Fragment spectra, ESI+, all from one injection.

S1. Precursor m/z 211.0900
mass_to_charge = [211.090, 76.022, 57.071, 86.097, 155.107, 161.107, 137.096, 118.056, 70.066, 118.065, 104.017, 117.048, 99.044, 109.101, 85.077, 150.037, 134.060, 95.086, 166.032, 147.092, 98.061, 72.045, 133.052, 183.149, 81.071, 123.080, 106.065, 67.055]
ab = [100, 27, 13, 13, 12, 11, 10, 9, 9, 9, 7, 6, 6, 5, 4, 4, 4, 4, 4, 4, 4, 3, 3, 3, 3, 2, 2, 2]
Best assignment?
Assigned ions: 161.107 C10H13N2+, 137.096 C9H13O+, 86.097 C5H12N+, 76.022 C2H6NS+, 70.066 C4H8N+, 57.071 C4H9+. The ion is C10H15N2OS+. Estimated probability 0.91. RT 7.8 min.

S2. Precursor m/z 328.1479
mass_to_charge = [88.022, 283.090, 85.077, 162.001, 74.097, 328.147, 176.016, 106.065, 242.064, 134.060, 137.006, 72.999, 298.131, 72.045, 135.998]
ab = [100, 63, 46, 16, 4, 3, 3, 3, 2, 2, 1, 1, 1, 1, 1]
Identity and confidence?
Fragment formulas: 283.090 C16H15N2OS+, 88.022 C3H6NS+, 85.077 C4H9N2+. Best formula C18H21N3OS as [M+H]+; not identified further. RT 8.0 min.

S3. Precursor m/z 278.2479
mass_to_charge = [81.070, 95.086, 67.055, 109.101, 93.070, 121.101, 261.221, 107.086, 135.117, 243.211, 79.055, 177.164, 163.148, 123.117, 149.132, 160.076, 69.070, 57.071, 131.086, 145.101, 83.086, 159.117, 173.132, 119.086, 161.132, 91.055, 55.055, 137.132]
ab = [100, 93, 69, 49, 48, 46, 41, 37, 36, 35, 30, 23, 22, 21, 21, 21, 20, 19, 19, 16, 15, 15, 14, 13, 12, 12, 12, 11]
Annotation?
Peaks explained: 95.086 C7H11+, 81.070 C6H9+. The ion is C18H32NO+. Estimated probability 0.98. RT 7.7 min.

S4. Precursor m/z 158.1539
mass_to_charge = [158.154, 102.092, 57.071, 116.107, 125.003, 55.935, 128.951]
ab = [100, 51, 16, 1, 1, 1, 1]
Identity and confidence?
Assigned ions: 102.092 C5H12NO+, 57.071 C4H9+. C9H20NO+; most likely C9H19NO as [M+H]+. No structure assigned. Estimated probability 0.98. RT 8.0 min.

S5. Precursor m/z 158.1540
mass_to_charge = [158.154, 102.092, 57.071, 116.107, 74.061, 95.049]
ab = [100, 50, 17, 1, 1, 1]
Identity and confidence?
Peaks explained: 102.092 C5H12NO+, 57.071 C4H9+. C9H20NO+; most likely C9H19NO as [M+H]+. No structure assigned. Estimated probability 0.98. RT 7.7 min.

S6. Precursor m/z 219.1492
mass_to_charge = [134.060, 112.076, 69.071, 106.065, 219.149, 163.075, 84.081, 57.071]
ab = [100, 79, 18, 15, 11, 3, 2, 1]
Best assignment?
Fragment formulas: 134.060 C8H8NO+, 112.076 C6H10NO+, 106.065 C7H8N+, 69.071 C5H9+. C13H19N2O+; most likely C13H18N2O as [M+H]+. No structure assigned. Estimated probability 0.96. RT 8.2 min.
Structure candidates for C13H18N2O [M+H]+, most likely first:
  N-methyl-N-phenylpiperidine-1-carboxamide, CN(C(=O)N1CCCCC1)c1ccccc1, p=16%
  not listed, p=84%

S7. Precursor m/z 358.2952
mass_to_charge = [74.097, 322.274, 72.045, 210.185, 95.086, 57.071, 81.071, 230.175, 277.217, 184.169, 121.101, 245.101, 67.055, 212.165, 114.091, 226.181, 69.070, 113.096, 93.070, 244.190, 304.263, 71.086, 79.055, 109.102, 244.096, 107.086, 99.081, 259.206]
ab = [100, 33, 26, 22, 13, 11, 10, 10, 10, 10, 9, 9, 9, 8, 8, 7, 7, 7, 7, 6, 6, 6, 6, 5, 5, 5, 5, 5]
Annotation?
Fragment formulas: 95.086 C7H11+, 74.097 C4H12N+, 72.045 C3H6NO+. The ion is C20H40NO4+. Estimated probability 0.92. RT 8.2 min.

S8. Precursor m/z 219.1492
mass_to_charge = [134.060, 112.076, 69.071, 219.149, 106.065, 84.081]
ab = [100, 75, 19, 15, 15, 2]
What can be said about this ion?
Peaks explained: 134.060 C8H8NO+, 112.076 C6H10NO+, 69.071 C5H9+. C13H19N2O+; most likely C13H18N2O as [M+H]+. No structure assigned. Estimated probability 0.96. RT 8.0 min.
Structure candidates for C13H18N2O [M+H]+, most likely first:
  N-methyl-N-phenylpiperidine-1-carboxamide, CN(C(=O)N1CCCCC1)c1ccccc1, p=16%
  not listed, p=84%

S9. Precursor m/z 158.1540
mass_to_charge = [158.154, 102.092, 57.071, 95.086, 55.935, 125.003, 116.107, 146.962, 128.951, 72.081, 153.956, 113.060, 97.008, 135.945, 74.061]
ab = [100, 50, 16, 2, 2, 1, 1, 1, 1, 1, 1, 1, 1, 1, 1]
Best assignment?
Peaks explained: 102.092 C5H12NO+, 95.086 C7H11+, 57.071 C4H9+. C9H20NO+; most likely C9H19NO as [M+H]+. No structure assigned. Estimated probability 0.96. RT 8.1 min.

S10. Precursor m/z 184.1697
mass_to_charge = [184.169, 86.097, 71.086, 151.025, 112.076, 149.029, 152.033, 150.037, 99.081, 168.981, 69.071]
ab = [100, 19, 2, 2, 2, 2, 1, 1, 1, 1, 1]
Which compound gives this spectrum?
Fragment formulas: 86.097 C5H12N+, 71.086 C5H11+. C11H22NO+; most likely C11H21NO as [M+H]+. No structure assigned. Estimated probability 0.96. RT 7.8 min.
Structure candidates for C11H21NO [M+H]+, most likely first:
  1-piperidin-1-ylhexan-1-one, CCCCCC(=O)N1CCCCC1, p=43%
  not listed, p=57%

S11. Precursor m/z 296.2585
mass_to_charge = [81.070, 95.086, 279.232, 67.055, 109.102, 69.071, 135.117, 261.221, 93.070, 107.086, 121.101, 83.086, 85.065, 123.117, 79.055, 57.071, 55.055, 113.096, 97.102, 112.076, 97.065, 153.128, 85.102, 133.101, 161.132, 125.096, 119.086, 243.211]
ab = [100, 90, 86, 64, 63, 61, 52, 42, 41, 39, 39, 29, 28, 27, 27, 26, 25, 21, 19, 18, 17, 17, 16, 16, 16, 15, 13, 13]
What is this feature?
Assigned ions: 279.232 C18H31O2+, 95.086 C7H11+, 81.070 C6H9+, 67.055 C5H7+. The ion is C18H34NO2+. Estimated probability 1.00. RT 8.2 min.

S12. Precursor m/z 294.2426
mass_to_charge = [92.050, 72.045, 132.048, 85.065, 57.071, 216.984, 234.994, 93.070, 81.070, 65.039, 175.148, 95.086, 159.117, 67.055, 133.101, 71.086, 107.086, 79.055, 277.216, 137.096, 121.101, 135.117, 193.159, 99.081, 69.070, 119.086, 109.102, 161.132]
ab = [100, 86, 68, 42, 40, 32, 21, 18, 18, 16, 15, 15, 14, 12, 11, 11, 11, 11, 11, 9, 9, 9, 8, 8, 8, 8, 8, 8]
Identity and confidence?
Main product ions: 93.070 C7H9+, 85.065 C5H9O+, 57.071 C4H9+. The ion is C18H32NO2+. Estimated probability 1.00. RT 7.8 min.

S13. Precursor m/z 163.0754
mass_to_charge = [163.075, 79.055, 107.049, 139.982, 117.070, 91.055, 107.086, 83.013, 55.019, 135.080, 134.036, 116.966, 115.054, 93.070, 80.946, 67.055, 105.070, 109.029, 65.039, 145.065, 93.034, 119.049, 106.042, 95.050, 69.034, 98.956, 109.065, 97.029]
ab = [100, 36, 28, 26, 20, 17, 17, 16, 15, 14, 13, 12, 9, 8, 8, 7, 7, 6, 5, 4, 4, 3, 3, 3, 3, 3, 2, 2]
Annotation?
Fragment formulas: 117.070 C9H9+, 107.049 C7H7O+, 91.055 C7H7+, 79.055 C6H7+. The ion is C10H11O2+. Estimated probability 1.00. RT 7.8 min.

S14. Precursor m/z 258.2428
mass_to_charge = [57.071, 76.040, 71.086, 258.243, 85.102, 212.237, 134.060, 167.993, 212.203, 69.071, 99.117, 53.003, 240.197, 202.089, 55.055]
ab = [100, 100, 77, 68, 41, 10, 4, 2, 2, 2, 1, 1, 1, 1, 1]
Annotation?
Peaks explained: 212.237 C14H30N+, 85.102 C6H13+, 76.040 C2H6NO2+, 71.086 C5H11+, 57.071 C4H9+. C15H32NO2+; most likely C15H31NO2 as [M+H]+. No structure assigned. Class: Carboxylic acids and derivatives. Estimated probability 0.99. RT 8.1 min.

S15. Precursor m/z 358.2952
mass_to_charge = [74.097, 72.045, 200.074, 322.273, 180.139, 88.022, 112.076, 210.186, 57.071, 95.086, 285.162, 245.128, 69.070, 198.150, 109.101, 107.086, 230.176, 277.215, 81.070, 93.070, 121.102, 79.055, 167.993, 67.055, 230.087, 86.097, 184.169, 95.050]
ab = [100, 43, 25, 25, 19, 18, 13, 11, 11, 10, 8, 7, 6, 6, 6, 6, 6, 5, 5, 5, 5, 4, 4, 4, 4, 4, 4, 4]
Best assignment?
Fragments: 180.139 C11H18NO+, 112.076 C6H10NO+, 74.097 C4H12N+, 72.045 C3H6NO+. The ion is C20H40NO4+. Estimated probability 0.90. RT 7.8 min.

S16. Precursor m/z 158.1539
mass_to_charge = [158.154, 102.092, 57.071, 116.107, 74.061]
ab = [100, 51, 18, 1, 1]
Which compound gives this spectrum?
Fragments: 102.092 C5H12NO+, 57.071 C4H9+. C9H20NO+; most likely C9H19NO as [M+H]+. No structure assigned. Estimated probability 0.98. RT 7.9 min.

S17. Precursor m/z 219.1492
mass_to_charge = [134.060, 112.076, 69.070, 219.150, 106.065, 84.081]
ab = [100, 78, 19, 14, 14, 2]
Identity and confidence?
Fragments: 134.060 C8H8NO+, 112.076 C6H10NO+, 69.070 C5H9+. C13H19N2O+; most likely C13H18N2O as [M+H]+. No structure assigned. Estimated probability 0.96. RT 8.3 min.
Structure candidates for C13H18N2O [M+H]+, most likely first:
  N-methyl-N-phenylpiperidine-1-carboxamide, CN(C(=O)N1CCCCC1)c1ccccc1, p=16%
  not listed, p=84%

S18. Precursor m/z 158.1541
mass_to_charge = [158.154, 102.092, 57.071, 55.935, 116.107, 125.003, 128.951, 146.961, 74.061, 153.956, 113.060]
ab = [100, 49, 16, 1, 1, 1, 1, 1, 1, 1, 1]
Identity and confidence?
C9H20NO+; most likely C9H19NO as [M+H]+. No structure assigned. Estimated probability 0.97. RT 8.0 min.

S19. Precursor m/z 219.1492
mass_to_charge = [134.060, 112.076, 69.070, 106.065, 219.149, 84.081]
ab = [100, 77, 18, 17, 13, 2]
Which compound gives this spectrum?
Fragment formulas: 134.060 C8H8NO+, 112.076 C6H10NO+. C13H19N2O+; most likely C13H18N2O as [M+H]+. No structure assigned. Estimated probability 0.96. RT 7.9 min.
Structure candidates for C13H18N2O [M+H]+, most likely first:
  N-methyl-N-phenylpiperidine-1-carboxamide, CN(C(=O)N1CCCCC1)c1ccccc1, p=16%
  not listed, p=84%

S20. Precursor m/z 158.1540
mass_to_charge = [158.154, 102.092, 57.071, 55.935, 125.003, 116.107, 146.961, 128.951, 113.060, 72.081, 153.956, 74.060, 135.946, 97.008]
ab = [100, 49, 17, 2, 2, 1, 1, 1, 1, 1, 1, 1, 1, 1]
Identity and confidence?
Main product ions: 102.092 C5H12NO+, 57.071 C4H9+. C9H20NO+; most likely C9H19NO as [M+H]+. No structure assigned. Estimated probability 0.96. RT 8.2 min.

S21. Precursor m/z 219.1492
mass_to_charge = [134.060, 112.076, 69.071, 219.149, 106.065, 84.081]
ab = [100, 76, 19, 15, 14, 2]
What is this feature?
C13H19N2O+; most likely C13H18N2O as [M+H]+. No structure assigned. Estimated probability 0.96. RT 8.1 min.
Structure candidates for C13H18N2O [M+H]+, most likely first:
  N-methyl-N-phenylpiperidine-1-carboxamide, CN(C(=O)N1CCCCC1)c1ccccc1, p=16%
  not listed, p=84%

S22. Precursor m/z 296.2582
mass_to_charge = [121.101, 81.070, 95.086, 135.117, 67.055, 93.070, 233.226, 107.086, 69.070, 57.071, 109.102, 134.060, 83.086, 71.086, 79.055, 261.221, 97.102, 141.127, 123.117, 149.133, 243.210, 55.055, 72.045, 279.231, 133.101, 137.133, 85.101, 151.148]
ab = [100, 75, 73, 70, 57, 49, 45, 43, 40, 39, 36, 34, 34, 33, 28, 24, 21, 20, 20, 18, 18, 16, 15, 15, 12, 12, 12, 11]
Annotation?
Peaks explained: 121.101 C9H13+, 95.086 C7H11+, 81.070 C6H9+. The ion is C18H34NO2+. Estimated probability 1.00. RT 7.9 min.

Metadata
MS platform: Q Exactive HF
Preparation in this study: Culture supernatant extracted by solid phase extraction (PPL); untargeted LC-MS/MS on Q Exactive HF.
Extract: solid phase extraction (PPL)
Material: culture supernatant
Project: Iron Oxidizing Bacteria Exo-Metabolomics
Accession: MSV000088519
